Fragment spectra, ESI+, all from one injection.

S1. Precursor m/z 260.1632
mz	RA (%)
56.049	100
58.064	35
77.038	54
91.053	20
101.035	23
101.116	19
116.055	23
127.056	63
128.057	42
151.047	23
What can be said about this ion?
Likely formula C16H21NO2 ([M+H]+, ion C16H22NO2+). RT = 89 s.
Assigned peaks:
  56.049 C3H6N+
  58.064 C3H8N+
  77.038 C6H5+
  91.053 C7H7+

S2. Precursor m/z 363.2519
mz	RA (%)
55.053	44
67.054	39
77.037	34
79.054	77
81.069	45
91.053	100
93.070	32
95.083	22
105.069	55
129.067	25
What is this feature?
Likely formula C22H34O4 ([M+H]+, ion C22H35O4+). RT = 119 s.
Assigned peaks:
  55.053 C4H7+
  67.054 C5H7+
  77.037 C6H5+
  79.054 C6H7+
  81.069 C6H9+
  91.053 C7H7+
  93.070 C7H9+
  105.069 C8H9+

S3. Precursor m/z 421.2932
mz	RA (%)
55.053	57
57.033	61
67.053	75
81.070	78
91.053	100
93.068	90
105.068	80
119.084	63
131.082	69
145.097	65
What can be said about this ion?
Composition C25H41O5+; not identified further. RT = 119 s.
Assigned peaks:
  55.053 C4H7+
  57.033 C3H5O+
  67.053 C5H7+
  81.070 C6H9+
  91.053 C7H7+
  93.068 C7H9+
  119.084 C9H11+

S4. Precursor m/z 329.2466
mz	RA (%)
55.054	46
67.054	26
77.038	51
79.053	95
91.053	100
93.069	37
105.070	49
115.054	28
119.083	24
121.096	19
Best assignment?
Composition C22H33O2+; not identified further. RT = 127 s.
Assigned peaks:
  55.054 C4H7+
  67.054 C5H7+
  77.038 C6H5+
  79.053 C6H7+
  91.053 C7H7+
  93.069 C7H9+
  105.070 C8H9+
  115.054 C9H7+

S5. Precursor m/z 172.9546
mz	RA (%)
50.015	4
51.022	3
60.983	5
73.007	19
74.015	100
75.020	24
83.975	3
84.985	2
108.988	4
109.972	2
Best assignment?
The ion is best explained as C7H3Cl2O+. RT = 134 s

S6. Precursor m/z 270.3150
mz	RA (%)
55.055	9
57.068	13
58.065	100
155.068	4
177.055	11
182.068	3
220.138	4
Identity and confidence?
Composition C18H40N+; not identified further. Class: Organonitrogen compounds. RT = 149 s.
Structure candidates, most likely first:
  Dimethyldioctylammonium, CCCCCCCC[N+](C)(C)CCCCCCCC as [M]+: 10%
  N,N-dimethylhexadecan-1-amine, CCCCCCCCCCCCCCCCN(C)C as [M+H]+: 8%
  something else: 82%
Assigned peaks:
  55.055 C4H7+
  57.068 C4H9+
  58.065 C3H8N+

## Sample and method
Organism or sample type: Antarctic bacteria
Mass spectrometer: Agilent QTOF
Preparation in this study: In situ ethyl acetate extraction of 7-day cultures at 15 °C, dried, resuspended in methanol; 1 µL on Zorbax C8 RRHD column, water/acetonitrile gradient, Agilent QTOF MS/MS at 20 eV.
Medium: CGA
Dataset: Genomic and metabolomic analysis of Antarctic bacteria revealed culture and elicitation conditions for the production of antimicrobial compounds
Keywords: Metabolome, Antarctic, Bacteria
MassIVE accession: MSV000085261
